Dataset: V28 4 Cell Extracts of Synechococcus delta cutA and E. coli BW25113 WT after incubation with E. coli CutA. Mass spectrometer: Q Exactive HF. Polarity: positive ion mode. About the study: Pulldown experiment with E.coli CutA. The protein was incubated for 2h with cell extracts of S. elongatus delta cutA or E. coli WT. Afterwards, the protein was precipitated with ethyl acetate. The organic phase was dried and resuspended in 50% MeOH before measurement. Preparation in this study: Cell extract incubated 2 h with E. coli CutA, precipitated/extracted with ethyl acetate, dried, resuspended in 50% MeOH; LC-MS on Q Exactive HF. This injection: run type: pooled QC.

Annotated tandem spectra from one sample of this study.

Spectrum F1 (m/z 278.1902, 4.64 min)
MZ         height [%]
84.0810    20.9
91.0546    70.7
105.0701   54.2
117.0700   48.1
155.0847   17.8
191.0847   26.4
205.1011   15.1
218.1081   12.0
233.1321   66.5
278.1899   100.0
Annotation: Ion formula C20H24N+; adduct and structure open. Confidence 1.00.
Fragment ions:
  m/z 84.0810 C5H10N+ (C15H14 lost)
  m/z 91.0546 C7H7+ (C13H17N lost)
  m/z 105.0701 C8H9+ (C12H15N lost)
  m/z 117.0700 C9H9+ (C11H15N lost)
  m/z 205.1011 C16H13+ (C4H11N lost)
  m/z 233.1321 C18H17+ (C2H7N lost)
  m/z 278.1899 C20H24N+ (precursor)

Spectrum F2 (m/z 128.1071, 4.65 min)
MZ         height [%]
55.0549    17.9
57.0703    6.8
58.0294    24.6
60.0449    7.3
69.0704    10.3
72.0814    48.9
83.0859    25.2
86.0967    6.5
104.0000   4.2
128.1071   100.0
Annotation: Ion formula C7H14NO+; adduct and structure open. Confidence 0.97.
Fragment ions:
  m/z 55.0549 C4H7+ (C3H7NO lost)
  m/z 57.0703 C4H9+ (C3H5NO lost)
  m/z 58.0294 C2H4NO+ (C5H10 lost)
  m/z 60.0449 C2H6NO+ (C5H8 lost)
  m/z 69.0704 C5H9+ (C2H5NO lost)
  m/z 72.0814 C4H10N+ (C3H4O lost)
  m/z 83.0859 C6H11+ (CH3NO lost)
  m/z 86.0967 C5H12N+ (C2H2O lost)
  m/z 128.1071 C7H14NO+ (precursor)

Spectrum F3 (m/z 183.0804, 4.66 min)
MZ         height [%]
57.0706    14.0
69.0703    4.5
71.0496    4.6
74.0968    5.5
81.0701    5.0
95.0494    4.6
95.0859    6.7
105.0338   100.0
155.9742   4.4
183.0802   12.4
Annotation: C13H10O, seen as [M+H]+; assigned to Benzophenone, O=C(c1ccccc1)c1ccccc1. Confidence 0.92.
Chance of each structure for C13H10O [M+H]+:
  Benzophenone, O=C(c1ccccc1)c1ccccc1: 92%
  other: 8%
Fragment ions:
  m/z 95.0494 C6H7O+ (C7H4 lost)
  m/z 105.0338 C7H5O+ benzoyl
  m/z 183.0802 C13H11O+ (precursor)

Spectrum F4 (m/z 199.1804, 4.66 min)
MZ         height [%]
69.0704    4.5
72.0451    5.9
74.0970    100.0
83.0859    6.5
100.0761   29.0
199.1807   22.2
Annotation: C11H23N2O+; most likely C11H22N2O as [M+H]+. No structure assigned. Likely class: Organic carbonic acids and derivatives. Confidence 0.96.
Chance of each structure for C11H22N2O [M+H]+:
  3-cyclohexyl-1,1-diethylurea, CCN(CC)C(=O)NC1CCCCC1: 20%
  other: 80%
Fragment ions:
  m/z 69.0704 C5H9+ (C6H14N2O lost)
  m/z 72.0451 C3H6NO+ (C8H17N lost)
  m/z 74.0970 C4H12N+ (C7H11NO lost)
  m/z 83.0859 C6H11+ (C5H12N2O lost)
  m/z 100.0761 C5H10NO+ (C6H13N lost)
  m/z 199.1807 C11H23N2O+ (precursor)

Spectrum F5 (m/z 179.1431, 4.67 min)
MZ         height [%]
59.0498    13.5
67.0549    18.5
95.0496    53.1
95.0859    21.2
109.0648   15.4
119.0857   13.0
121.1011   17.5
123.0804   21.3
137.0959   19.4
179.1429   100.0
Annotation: Ion formula C12H19O+; adduct and structure open. Confidence 1.00.
Fragment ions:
  m/z 59.0498 C3H7O+ (C9H12 lost)
  m/z 67.0549 C5H7+ (C7H12O lost)
  m/z 95.0496 C6H7O+ (C6H12 lost)
  m/z 95.0859 C7H11+ (C5H8O lost)
  m/z 109.0648 C7H9O+ (C5H10 lost)
  m/z 119.0857 C9H11+ (C3H8O lost)
  m/z 121.1011 C9H13+ (C3H6O lost)
  m/z 123.0804 C8H11O+ (C4H8 lost)
  m/z 137.0959 C9H13O+ (C3H6 lost)
  m/z 179.1429 C12H19O+ (precursor)

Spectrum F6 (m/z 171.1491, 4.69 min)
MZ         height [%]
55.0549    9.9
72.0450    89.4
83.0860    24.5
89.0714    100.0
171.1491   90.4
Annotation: C9H19N2O+; most likely C9H18N2O as [M+H]+. No structure assigned. Confidence 0.91.
Chance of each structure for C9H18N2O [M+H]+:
  3-Cyclohexyl-1,1-dimethylurea, CN(C)C(=O)NC1CCCCC1: 28%
  other: 72%
Fragment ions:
  m/z 55.0549 C4H7+ (C5H12N2O lost)
  m/z 72.0450 C3H6NO+ (C6H13N lost)
  m/z 83.0860 C6H11+ (C3H8N2O lost)
  m/z 89.0714 C3H9N2O+ (C6H10 lost)
  m/z 171.1491 C9H19N2O+ (precursor)

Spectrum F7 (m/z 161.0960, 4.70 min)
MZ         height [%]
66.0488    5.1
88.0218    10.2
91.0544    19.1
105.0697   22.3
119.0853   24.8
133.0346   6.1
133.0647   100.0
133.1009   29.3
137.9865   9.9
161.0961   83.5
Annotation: Ion formula C11H13O+; adduct and structure open. Confidence 1.00.
Chance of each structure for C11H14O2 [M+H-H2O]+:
  3-(4-ethylphenyl)propanoic Acid, CCc1ccc(CCC(=O)O)cc1: 7%
  Ethyl 3-phenylpropionate, CCOC(=O)CCc1ccccc1: 6%
  other: 87%
Fragment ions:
  m/z 91.0544 C7H7+ (C4H6O lost)
  m/z 105.0697 C8H9+ (C3H4O lost)
  m/z 119.0853 C9H11+ (C2H2O lost)
  m/z 133.0647 C9H9O+ (C2H4 lost)
  m/z 133.1009 C10H13+ (CO lost)
  m/z 161.0961 C11H13O+ (precursor)

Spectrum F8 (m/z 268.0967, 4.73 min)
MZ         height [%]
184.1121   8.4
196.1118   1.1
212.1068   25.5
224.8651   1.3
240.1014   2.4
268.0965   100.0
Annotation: Ion formula C16H14NO3+; adduct and structure open. Confidence 1.00.
Chance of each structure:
  Coumarin 343, O=C(O)c1cc2cc3c4c(c2oc1=O)CCCN4CCC3 as [M+H-H2O]+: 30%
  Cc1cc(=O)oc2c1c(=O)n1c3c(cccc23)CCC1 as [M+H]+: 4%
  other: 66%
Fragment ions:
  m/z 184.1121 C13H14N+ (C3O3 lost)
  m/z 196.1118 C14H14N+ (C2O3 lost)
  m/z 212.1068 C14H14NO+ (C2O2 lost)
  m/z 268.0965 C16H14NO3+ (precursor)

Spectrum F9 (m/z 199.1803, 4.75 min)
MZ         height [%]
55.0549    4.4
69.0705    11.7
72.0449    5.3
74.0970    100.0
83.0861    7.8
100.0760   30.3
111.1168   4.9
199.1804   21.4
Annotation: C11H23N2O+; most likely C11H22N2O as [M+H]+. No structure assigned. Likely class: Organic carbonic acids and derivatives. Confidence 0.96.
Chance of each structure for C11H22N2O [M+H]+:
  3-cyclohexyl-1,1-diethylurea, CCN(CC)C(=O)NC1CCCCC1: 20%
  other: 80%
Fragment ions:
  m/z 55.0549 C4H7+ (C7H16N2O lost)
  m/z 69.0705 C5H9+ (C6H14N2O lost)
  m/z 72.0449 C3H6NO+ (C8H17N lost)
  m/z 74.0970 C4H12N+ (C7H11NO lost)
  m/z 83.0861 C6H11+ (C5H12N2O lost)
  m/z 100.0760 C5H10NO+ (C6H13N lost)
  m/z 111.1168 C8H15+ (C3H8N2O lost)
  m/z 199.1804 C11H23N2O+ (precursor)

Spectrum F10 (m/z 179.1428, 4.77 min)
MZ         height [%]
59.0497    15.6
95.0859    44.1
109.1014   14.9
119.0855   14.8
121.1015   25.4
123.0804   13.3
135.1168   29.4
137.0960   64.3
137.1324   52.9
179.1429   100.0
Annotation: C12H19O+; most likely C12H18O as [M+H]+. No structure assigned. Confidence 0.71.
Fragment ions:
  m/z 59.0497 C3H7O+ (C9H12 lost)
  m/z 95.0859 C7H11+ (C5H8O lost)
  m/z 109.1014 C8H13+ (C4H6O lost)
  m/z 119.0855 C9H11+ (C3H8O lost)
  m/z 121.1015 C9H13+ (C3H6O lost)
  m/z 123.0804 C8H11O+ (C4H8 lost)
  m/z 135.1168 C10H15+ (C2H4O lost)
  m/z 137.0960 C9H13O+ (C3H6 lost)
  m/z 137.1324 C10H17+ (C2H2O lost)
  m/z 179.1429 C12H19O+ (precursor)

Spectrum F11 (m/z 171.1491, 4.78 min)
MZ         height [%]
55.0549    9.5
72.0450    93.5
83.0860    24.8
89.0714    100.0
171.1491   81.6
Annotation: C9H19N2O+; most likely C9H18N2O as [M+H]+. No structure assigned. Confidence 0.91.
Chance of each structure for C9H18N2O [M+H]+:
  3-Cyclohexyl-1,1-dimethylurea, CN(C)C(=O)NC1CCCCC1: 28%
  other: 72%
Fragment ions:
  m/z 55.0549 C4H7+ (C5H12N2O lost)
  m/z 72.0450 C3H6NO+ (C6H13N lost)
  m/z 83.0860 C6H11+ (C3H8N2O lost)
  m/z 89.0714 C3H9N2O+ (C6H10 lost)
  m/z 171.1491 C9H19N2O+ (precursor)

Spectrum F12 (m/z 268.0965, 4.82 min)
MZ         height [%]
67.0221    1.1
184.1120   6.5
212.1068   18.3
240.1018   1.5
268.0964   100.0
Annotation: Ion formula C16H14NO3+; adduct and structure open. Likely class: Coumarins and derivatives. Confidence 1.00.
Chance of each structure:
  Coumarin 343, O=C(O)c1cc2cc3c4c(c2oc1=O)CCCN4CCC3 as [M+H-H2O]+: 30%
  Cc1cc(=O)oc2c1c(=O)n1c3c(cccc23)CCC1 as [M+H]+: 4%
  other: 66%
Fragment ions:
  m/z 184.1120 C13H14N+ (C3O3 lost)
  m/z 212.1068 C14H14NO+ (C2O2 lost)
  m/z 240.1018 C15H14NO2+ (CO lost)
  m/z 268.0964 C16H14NO3+ (precursor)

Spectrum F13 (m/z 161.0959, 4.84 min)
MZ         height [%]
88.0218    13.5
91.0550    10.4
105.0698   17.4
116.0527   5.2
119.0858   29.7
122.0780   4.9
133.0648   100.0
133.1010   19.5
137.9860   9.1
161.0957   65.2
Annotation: Ion formula C11H13O+; adduct and structure open. Confidence 1.00.
Chance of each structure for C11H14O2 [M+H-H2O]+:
  3-(4-ethylphenyl)propanoic Acid, CCc1ccc(CCC(=O)O)cc1: 7%
  Ethyl 3-phenylpropionate, CCOC(=O)CCc1ccccc1: 6%
  other: 87%
Fragment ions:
  m/z 91.0550 C7H7+ (C4H6O lost)
  m/z 105.0698 C8H9+ (C3H4O lost)
  m/z 119.0858 C9H11+ (C2H2O lost)
  m/z 133.0648 C9H9O+ (C2H4 lost)
  m/z 133.1010 C10H13+ (CO lost)
  m/z 161.0957 C11H13O+ (precursor)

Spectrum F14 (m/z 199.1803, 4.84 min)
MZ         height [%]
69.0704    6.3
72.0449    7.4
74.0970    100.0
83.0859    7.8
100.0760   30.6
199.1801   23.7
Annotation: C11H23N2O+; most likely C11H22N2O as [M+H]+. No structure assigned. Confidence 0.96.
Chance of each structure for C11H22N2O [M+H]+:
  3-cyclohexyl-1,1-diethylurea, CCN(CC)C(=O)NC1CCCCC1: 20%
  other: 80%
Fragment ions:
  m/z 69.0704 C5H9+ (C6H14N2O lost)
  m/z 72.0449 C3H6NO+ (C8H17N lost)
  m/z 74.0970 C4H12N+ (C7H11NO lost)
  m/z 83.0859 C6H11+ (C5H12N2O lost)
  m/z 100.0760 C5H10NO+ (C6H13N lost)
  m/z 199.1801 C11H23N2O+ (precursor)

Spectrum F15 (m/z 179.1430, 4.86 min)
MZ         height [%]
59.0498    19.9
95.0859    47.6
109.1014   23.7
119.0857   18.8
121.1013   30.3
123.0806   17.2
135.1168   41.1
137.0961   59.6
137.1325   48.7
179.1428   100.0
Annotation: C12H19O+; most likely C12H18O as [M+H]+. No structure assigned. Confidence 0.71.
Fragment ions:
  m/z 59.0498 C3H7O+ (C9H12 lost)
  m/z 95.0859 C7H11+ (C5H8O lost)
  m/z 109.1014 C8H13+ (C4H6O lost)
  m/z 119.0857 C9H11+ (C3H8O lost)
  m/z 121.1013 C9H13+ (C3H6O lost)
  m/z 123.0806 C8H11O+ (C4H8 lost)
  m/z 135.1168 C10H15+ (C2H4O lost)
  m/z 137.0961 C9H13O+ (C3H6 lost)
  m/z 137.1325 C10H17+ (C2H2O lost)
  m/z 179.1428 C12H19O+ (precursor)

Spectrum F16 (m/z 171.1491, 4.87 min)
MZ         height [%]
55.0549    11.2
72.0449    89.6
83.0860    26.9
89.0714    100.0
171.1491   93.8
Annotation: C9H19N2O+; most likely C9H18N2O as [M+H]+. No structure assigned. Confidence 0.91.
Chance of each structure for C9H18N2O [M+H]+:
  3-Cyclohexyl-1,1-dimethylurea, CN(C)C(=O)NC1CCCCC1: 28%
  other: 72%
Fragment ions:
  m/z 55.0549 C4H7+ (C5H12N2O lost)
  m/z 72.0449 C3H6NO+ (C6H13N lost)
  m/z 83.0860 C6H11+ (C3H8N2O lost)
  m/z 89.0714 C3H9N2O+ (C6H10 lost)
  m/z 171.1491 C9H19N2O+ (precursor)

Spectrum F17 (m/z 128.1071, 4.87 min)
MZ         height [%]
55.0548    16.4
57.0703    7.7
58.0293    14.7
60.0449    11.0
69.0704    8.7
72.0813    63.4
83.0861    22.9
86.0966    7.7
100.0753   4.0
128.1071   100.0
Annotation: Ion formula C7H14NO+; adduct and structure open. Confidence 0.97.
Fragment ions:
  m/z 55.0548 C4H7+ (C3H7NO lost)
  m/z 57.0703 C4H9+ (C3H5NO lost)
  m/z 58.0293 C2H4NO+ (C5H10 lost)
  m/z 60.0449 C2H6NO+ (C5H8 lost)
  m/z 69.0704 C5H9+ (C2H5NO lost)
  m/z 72.0813 C4H10N+ (C3H4O lost)
  m/z 83.0861 C6H11+ (CH3NO lost)
  m/z 86.0966 C5H12N+ (C2H2O lost)
  m/z 100.0753 C5H10NO+ (C2H4 lost)
  m/z 128.1071 C7H14NO+ (precursor)

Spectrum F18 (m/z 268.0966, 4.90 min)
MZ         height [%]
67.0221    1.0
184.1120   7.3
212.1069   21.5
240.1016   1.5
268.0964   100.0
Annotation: Ion formula C16H14NO3+; adduct and structure open. Likely class: Coumarins and derivatives. Confidence 1.00.
Chance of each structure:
  Coumarin 343, O=C(O)c1cc2cc3c4c(c2oc1=O)CCCN4CCC3 as [M+H-H2O]+: 30%
  Cc1cc(=O)oc2c1c(=O)n1c3c(cccc23)CCC1 as [M+H]+: 4%
  other: 66%
Fragment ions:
  m/z 184.1120 C13H14N+ (C3O3 lost)
  m/z 212.1069 C14H14NO+ (C2O2 lost)
  m/z 240.1016 C15H14NO2+ (CO lost)
  m/z 268.0964 C16H14NO3+ (precursor)

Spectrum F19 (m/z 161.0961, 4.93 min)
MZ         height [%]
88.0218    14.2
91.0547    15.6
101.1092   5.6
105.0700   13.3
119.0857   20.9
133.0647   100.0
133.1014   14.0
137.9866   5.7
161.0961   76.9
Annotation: Ion formula C11H13O+; adduct and structure open. Confidence 1.00.
Fragment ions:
  m/z 91.0547 C7H7+ (C4H6O lost)
  m/z 105.0700 C8H9+ (C3H4O lost)
  m/z 119.0857 C9H11+ (C2H2O lost)
  m/z 133.0647 C9H9O+ (C2H4 lost)
  m/z 133.1014 C10H13+ (CO lost)
  m/z 161.0961 C11H13O+ (precursor)

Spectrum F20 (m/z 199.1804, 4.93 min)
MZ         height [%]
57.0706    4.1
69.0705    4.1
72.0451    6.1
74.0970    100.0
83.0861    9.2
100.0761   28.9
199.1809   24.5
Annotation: C11H23N2O+; most likely C11H22N2O as [M+H]+. No structure assigned. Confidence 0.94.
Chance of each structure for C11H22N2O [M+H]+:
  3-cyclohexyl-1,1-diethylurea, CCN(CC)C(=O)NC1CCCCC1: 20%
  other: 80%
Fragment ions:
  m/z 57.0706 C4H9+ (C7H14N2O lost)
  m/z 69.0705 C5H9+ (C6H14N2O lost)
  m/z 72.0451 C3H6NO+ (C8H17N lost)
  m/z 74.0970 C4H12N+ (C7H11NO lost)
  m/z 83.0861 C6H11+ (C5H12N2O lost)
  m/z 100.0761 C5H10NO+ (C6H13N lost)
  m/z 199.1809 C11H23N2O+ (precursor)

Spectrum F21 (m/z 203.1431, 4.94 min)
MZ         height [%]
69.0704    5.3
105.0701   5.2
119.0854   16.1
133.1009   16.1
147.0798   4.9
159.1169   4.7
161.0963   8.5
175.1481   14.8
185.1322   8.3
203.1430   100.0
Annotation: Ion formula C14H19O+; adduct and structure open. Confidence 1.00.
Fragment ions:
  m/z 69.0704 C5H9+ (C9H10O lost)
  m/z 105.0701 C8H9+ (C6H10O lost)
  m/z 119.0854 C9H11+ (C5H8O lost)
  m/z 133.1009 C10H13+ (C4H6O lost)
  m/z 147.0798 C10H11O+ (C4H8 lost)
  m/z 159.1169 C12H15+ (C2H4O lost)
  m/z 161.0963 C11H13O+ (C3H6 lost)
  m/z 175.1481 C13H19+ (CO lost)
  m/z 185.1322 C14H17+ (H2O lost)
  m/z 203.1430 C14H19O+ (precursor)

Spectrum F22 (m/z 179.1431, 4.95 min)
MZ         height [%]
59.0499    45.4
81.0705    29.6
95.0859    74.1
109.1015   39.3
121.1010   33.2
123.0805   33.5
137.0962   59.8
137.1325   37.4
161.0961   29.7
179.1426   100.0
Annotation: Ion formula C12H19O+; adduct and structure open. Confidence 1.00.
Fragment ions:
  m/z 59.0499 C3H7O+ (C9H12 lost)
  m/z 81.0705 C6H9+ (C6H10O lost)
  m/z 95.0859 C7H11+ (C5H8O lost)
  m/z 109.1015 C8H13+ (C4H6O lost)
  m/z 121.1010 C9H13+ (C3H6O lost)
  m/z 123.0805 C8H11O+ (C4H8 lost)
  m/z 137.0962 C9H13O+ (C3H6 lost)
  m/z 137.1325 C10H17+ (C2H2O lost)
  m/z 179.1426 C12H19O+ (precursor)

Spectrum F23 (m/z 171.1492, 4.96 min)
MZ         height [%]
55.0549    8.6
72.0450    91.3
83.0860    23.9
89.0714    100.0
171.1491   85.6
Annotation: C9H19N2O+; most likely C9H18N2O as [M+H]+. No structure assigned. Confidence 0.91.
Chance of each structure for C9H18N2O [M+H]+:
  3-Cyclohexyl-1,1-dimethylurea, CN(C)C(=O)NC1CCCCC1: 28%
  other: 72%
Fragment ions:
  m/z 55.0549 C4H7+ (C5H12N2O lost)
  m/z 72.0450 C3H6NO+ (C6H13N lost)
  m/z 83.0860 C6H11+ (C3H8N2O lost)
  m/z 89.0714 C3H9N2O+ (C6H10 lost)
  m/z 171.1491 C9H19N2O+ (precursor)

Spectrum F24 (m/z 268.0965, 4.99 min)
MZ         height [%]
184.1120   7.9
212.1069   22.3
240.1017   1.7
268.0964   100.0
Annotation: Ion formula C16H14NO3+; adduct and structure open. Likely class: Coumarins and derivatives. Confidence 1.00.
Chance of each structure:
  Coumarin 343, O=C(O)c1cc2cc3c4c(c2oc1=O)CCCN4CCC3 as [M+H-H2O]+: 30%
  Cc1cc(=O)oc2c1c(=O)n1c3c(cccc23)CCC1 as [M+H]+: 4%
  other: 66%
Fragment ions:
  m/z 184.1120 C13H14N+ (C3O3 lost)
  m/z 212.1069 C14H14NO+ (C2O2 lost)
  m/z 240.1017 C15H14NO2+ (CO lost)
  m/z 268.0964 C16H14NO3+ (precursor)

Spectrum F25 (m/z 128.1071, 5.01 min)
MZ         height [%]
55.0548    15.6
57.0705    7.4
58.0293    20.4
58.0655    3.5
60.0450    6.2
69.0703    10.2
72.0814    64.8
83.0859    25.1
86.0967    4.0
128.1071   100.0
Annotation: Ion formula C7H14NO+; adduct and structure open. Confidence 0.97.
Fragment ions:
  m/z 55.0548 C4H7+ (C3H7NO lost)
  m/z 57.0705 C4H9+ (C3H5NO lost)
  m/z 58.0293 C2H4NO+ (C5H10 lost)
  m/z 58.0655 C3H8N+ (C4H6O lost)
  m/z 60.0450 C2H6NO+ (C5H8 lost)
  m/z 69.0703 C5H9+ (C2H5NO lost)
  m/z 72.0814 C4H10N+ (C3H4O lost)
  m/z 83.0859 C6H11+ (CH3NO lost)
  m/z 86.0967 C5H12N+ (C2H2O lost)
  m/z 128.1071 C7H14NO+ (precursor)

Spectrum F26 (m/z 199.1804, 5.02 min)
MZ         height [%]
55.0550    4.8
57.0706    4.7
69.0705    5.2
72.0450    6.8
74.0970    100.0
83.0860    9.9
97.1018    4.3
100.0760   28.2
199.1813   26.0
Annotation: C11H23N2O+; most likely C11H22N2O as [M+H]+. No structure assigned. Likely class: Organic carbonic acids and derivatives. Confidence 0.94.
Chance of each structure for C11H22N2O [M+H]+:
  3-cyclohexyl-1,1-diethylurea, CCN(CC)C(=O)NC1CCCCC1: 20%
  other: 80%
Fragment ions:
  m/z 55.0550 C4H7+ (C7H16N2O lost)
  m/z 57.0706 C4H9+ (C7H14N2O lost)
  m/z 69.0705 C5H9+ (C6H14N2O lost)
  m/z 72.0450 C3H6NO+ (C8H17N lost)
  m/z 74.0970 C4H12N+ (C7H11NO lost)
  m/z 83.0860 C6H11+ (C5H12N2O lost)
  m/z 97.1018 C7H13+ (C4H10N2O lost)
  m/z 100.0760 C5H10NO+ (C6H13N lost)
  m/z 199.1813 C11H23N2O+ (precursor)

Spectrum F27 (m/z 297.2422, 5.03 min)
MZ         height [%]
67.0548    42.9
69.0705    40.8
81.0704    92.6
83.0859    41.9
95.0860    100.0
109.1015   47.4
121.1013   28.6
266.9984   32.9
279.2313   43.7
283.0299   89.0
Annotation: Ion formula C18H33O3+; adduct and structure open. Confidence 1.00.
Fragment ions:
  m/z 67.0548 C5H7+
  m/z 69.0705 C5H9+
  m/z 81.0704 C6H9+
  m/z 83.0859 C6H11+
  m/z 95.0860 C7H11+
  m/z 109.1015 C8H13+ (C10H20O3 lost)
  m/z 121.1013 C9H13+ (C9H20O3 lost)

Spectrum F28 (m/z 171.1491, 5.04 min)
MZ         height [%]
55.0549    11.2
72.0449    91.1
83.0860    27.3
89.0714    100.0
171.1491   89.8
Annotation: C9H19N2O+; most likely C9H18N2O as [M+H]+. No structure assigned. Confidence 0.91.
Chance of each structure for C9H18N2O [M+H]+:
  3-Cyclohexyl-1,1-dimethylurea, CN(C)C(=O)NC1CCCCC1: 28%
  other: 72%
Fragment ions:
  m/z 55.0549 C4H7+ (C5H12N2O lost)
  m/z 72.0449 C3H6NO+ (C6H13N lost)
  m/z 83.0860 C6H11+ (C3H8N2O lost)
  m/z 89.0714 C3H9N2O+ (C6H10 lost)
  m/z 171.1491 C9H19N2O+ (precursor)

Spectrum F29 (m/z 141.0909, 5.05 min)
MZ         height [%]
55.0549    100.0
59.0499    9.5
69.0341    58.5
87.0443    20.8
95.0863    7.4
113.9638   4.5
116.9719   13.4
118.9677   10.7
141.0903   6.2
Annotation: Ion formula C8H13O2+; adduct and structure open. Confidence 1.00.
Fragment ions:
  m/z 55.0549 C4H7+ (C4H6O2 lost)
  m/z 59.0499 C3H7O+ (C5H6O lost)
  m/z 69.0341 C4H5O+ (C4H8O lost)
  m/z 87.0443 C4H7O2+ (C4H6 lost)
  m/z 95.0863 C7H11+ (CH2O2 lost)
  m/z 141.0903 C8H13O2+ (precursor)

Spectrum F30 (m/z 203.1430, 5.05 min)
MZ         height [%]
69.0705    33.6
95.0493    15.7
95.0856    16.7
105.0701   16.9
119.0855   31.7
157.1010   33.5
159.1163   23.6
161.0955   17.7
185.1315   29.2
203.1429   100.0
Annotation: Ion formula C14H19O+; adduct and structure open. Confidence 1.00.
Fragment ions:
  m/z 69.0705 C5H9+ (C9H10O lost)
  m/z 95.0493 C6H7O+ (C8H12 lost)
  m/z 95.0856 C7H11+ (C7H8O lost)
  m/z 105.0701 C8H9+ (C6H10O lost)
  m/z 119.0855 C9H11+ (C5H8O lost)
  m/z 157.1010 C12H13+ (C2H6O lost)
  m/z 159.1163 C12H15+ (C2H4O lost)
  m/z 161.0955 C11H13O+ (C3H6 lost)
  m/z 203.1429 C14H19O+ (precursor)

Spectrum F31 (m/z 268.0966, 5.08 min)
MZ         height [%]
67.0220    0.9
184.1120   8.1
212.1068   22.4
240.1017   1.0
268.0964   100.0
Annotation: Ion formula C16H14NO3+; adduct and structure open. Confidence 1.00.
Chance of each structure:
  Coumarin 343, O=C(O)c1cc2cc3c4c(c2oc1=O)CCCN4CCC3 as [M+H-H2O]+: 30%
  Cc1cc(=O)oc2c1c(=O)n1c3c(cccc23)CCC1 as [M+H]+: 4%
  other: 66%
Fragment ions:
  m/z 184.1120 C13H14N+ (C3O3 lost)
  m/z 212.1068 C14H14NO+ (C2O2 lost)
  m/z 240.1017 C15H14NO2+ (CO lost)
  m/z 268.0964 C16H14NO3+ (precursor)

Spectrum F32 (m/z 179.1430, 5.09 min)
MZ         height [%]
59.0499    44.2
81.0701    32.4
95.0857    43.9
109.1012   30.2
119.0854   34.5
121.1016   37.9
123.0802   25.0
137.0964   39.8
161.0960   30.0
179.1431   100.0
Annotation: Ion formula C12H19O+; adduct and structure open. Confidence 1.00.
Fragment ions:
  m/z 59.0499 C3H7O+ (C9H12 lost)
  m/z 81.0701 C6H9+ (C6H10O lost)
  m/z 95.0857 C7H11+ (C5H8O lost)
  m/z 109.1012 C8H13+ (C4H6O lost)
  m/z 119.0854 C9H11+ (C3H8O lost)
  m/z 121.1016 C9H13+ (C3H6O lost)
  m/z 123.0802 C8H11O+ (C4H8 lost)
  m/z 137.0964 C9H13O+ (C3H6 lost)
  m/z 179.1431 C12H19O+ (precursor)

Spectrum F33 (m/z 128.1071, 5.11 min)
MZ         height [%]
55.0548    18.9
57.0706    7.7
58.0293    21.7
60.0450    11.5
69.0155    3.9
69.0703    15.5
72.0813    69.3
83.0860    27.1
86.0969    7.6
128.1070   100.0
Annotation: Ion formula C7H14NO+; adduct and structure open. Confidence 0.97.
Fragment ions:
  m/z 55.0548 C4H7+ (C3H7NO lost)
  m/z 57.0706 C4H9+ (C3H5NO lost)
  m/z 58.0293 C2H4NO+ (C5H10 lost)
  m/z 60.0450 C2H6NO+ (C5H8 lost)
  m/z 69.0703 C5H9+ (C2H5NO lost)
  m/z 72.0813 C4H10N+ (C3H4O lost)
  m/z 83.0860 C6H11+ (CH3NO lost)
  m/z 86.0969 C5H12N+ (C2H2O lost)
  m/z 128.1070 C7H14NO+ (precursor)

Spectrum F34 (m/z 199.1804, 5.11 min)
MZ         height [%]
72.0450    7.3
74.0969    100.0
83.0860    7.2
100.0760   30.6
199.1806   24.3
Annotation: C11H23N2O+; most likely C11H22N2O as [M+H]+. No structure assigned. Likely class: Organic carbonic acids and derivatives. Confidence 0.96.
Chance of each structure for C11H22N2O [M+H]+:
  3-cyclohexyl-1,1-diethylurea, CCN(CC)C(=O)NC1CCCCC1: 20%
  other: 80%
Fragment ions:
  m/z 72.0450 C3H6NO+ (C8H17N lost)
  m/z 74.0969 C4H12N+ (C7H11NO lost)
  m/z 83.0860 C6H11+ (C5H12N2O lost)
  m/z 100.0760 C5H10NO+ (C6H13N lost)
  m/z 199.1806 C11H23N2O+ (precursor)

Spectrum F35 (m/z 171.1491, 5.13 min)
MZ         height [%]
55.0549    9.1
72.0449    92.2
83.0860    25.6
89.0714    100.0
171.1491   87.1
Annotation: C9H19N2O+; most likely C9H18N2O as [M+H]+. No structure assigned. Confidence 0.90.
Chance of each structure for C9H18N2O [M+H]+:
  3-Cyclohexyl-1,1-dimethylurea, CN(C)C(=O)NC1CCCCC1: 28%
  other: 72%
Fragment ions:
  m/z 55.0549 C4H7+ (C5H12N2O lost)
  m/z 72.0449 C3H6NO+ (C6H13N lost)
  m/z 83.0860 C6H11+ (C3H8N2O lost)
  m/z 89.0714 C3H9N2O+ (C6H10 lost)
  m/z 171.1491 C9H19N2O+ (precursor)

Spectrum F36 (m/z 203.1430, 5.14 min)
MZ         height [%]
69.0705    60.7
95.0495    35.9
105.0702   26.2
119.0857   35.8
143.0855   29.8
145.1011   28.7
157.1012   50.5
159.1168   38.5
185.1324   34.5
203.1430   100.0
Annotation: Ion formula C14H19O+; adduct and structure open. Confidence 1.00.
Fragment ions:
  m/z 69.0705 C5H9+ (C9H10O lost)
  m/z 95.0495 C6H7O+ (C8H12 lost)
  m/z 105.0702 C8H9+ (C6H10O lost)
  m/z 119.0857 C9H11+ (C5H8O lost)
  m/z 143.0855 C11H11+ (C3H8O lost)
  m/z 145.1011 C11H13+ (C3H6O lost)
  m/z 157.1012 C12H13+ (C2H6O lost)
  m/z 159.1168 C12H15+ (C2H4O lost)
  m/z 185.1324 C14H17+ (H2O lost)
  m/z 203.1430 C14H19O+ (precursor)

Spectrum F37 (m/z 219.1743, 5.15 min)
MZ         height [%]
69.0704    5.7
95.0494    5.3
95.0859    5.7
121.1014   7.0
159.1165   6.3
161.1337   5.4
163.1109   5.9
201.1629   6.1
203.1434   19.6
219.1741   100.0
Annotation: Ion formula C15H23O+; adduct and structure open. Confidence 0.98.
Fragment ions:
  m/z 69.0704 C5H9+ (C10H14O lost)
  m/z 95.0494 C6H7O+ (C9H16 lost)
  m/z 95.0859 C7H11+ (C8H12O lost)
  m/z 121.1014 C9H13+ (C6H10O lost)
  m/z 159.1165 C12H15+ (C3H8O lost)
  m/z 161.1337 C12H17+ (C3H6O lost)
  m/z 203.1434 C14H19O+ (CH4 lost)
  m/z 219.1741 C15H23O+ (precursor)

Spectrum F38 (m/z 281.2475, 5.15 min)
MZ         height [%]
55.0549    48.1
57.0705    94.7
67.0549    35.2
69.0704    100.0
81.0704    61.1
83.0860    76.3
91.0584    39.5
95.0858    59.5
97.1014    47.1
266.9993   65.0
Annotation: Ion formula C18H33O2+; adduct and structure open. Confidence 1.00.
Fragment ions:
  m/z 55.0549 C4H7+
  m/z 57.0705 C4H9+
  m/z 67.0549 C5H7+
  m/z 69.0704 C5H9+
  m/z 81.0704 C6H9+
  m/z 83.0860 C6H11+ (C12H22O2 lost)
  m/z 95.0858 C7H11+ (C11H22O2 lost)
  m/z 97.1014 C7H13+ (C11H20O2 lost)
